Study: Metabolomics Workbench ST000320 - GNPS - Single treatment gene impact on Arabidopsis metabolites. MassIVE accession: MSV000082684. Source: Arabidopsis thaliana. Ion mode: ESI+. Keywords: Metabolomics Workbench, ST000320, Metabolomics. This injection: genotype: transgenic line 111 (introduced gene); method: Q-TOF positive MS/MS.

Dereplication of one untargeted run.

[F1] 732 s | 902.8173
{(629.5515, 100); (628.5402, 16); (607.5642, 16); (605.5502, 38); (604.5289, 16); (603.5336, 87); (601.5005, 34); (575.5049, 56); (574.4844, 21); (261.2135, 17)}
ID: The ion is C57H108NO6+. Class: Glycerolipids.
Peaks: 629.5515 C41H73O4+; 628.5402 C41H72O4+•; 607.5642 C39H75O4+; 605.5502 C39H73O4+; 604.5289 C38H70NO4+; 603.5336 C39H71O4+; 575.5049 C37H67O4+; 574.4844 C36H64NO4+

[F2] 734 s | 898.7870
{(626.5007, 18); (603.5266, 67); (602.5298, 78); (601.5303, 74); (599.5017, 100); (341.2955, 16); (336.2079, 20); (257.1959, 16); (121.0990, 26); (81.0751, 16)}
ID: The ion is C57H104NO6+.
Peaks: 603.5266 C38H69NO4+•; 602.5298 C39H70O4+•; 599.5017 C39H67O4+; 336.2079 C23H28O2+•

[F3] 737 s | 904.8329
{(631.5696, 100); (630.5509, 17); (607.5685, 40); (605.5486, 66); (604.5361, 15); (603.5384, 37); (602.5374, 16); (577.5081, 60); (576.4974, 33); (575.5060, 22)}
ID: The ion is C57H110NO6+. Class: Glycerolipids.
Peaks: 631.5696 C41H75O4+; 607.5685 C39H75O4+; 605.5486 C39H73O4+; 603.5384 C39H71O4+; 602.5374 C35H72NO6+; 577.5081 C36H67NO4+•; 576.4974 C36H66NO4+; 575.5060 C37H67O4+

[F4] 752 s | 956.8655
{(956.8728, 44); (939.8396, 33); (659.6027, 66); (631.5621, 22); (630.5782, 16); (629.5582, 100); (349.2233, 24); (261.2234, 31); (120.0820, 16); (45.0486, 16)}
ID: The ion is C61H114NO6+.
Peaks: 956.8728 precursor; 939.8396 C61H111O6+ (loss of NH3); 349.2233 C20H31NO4+•
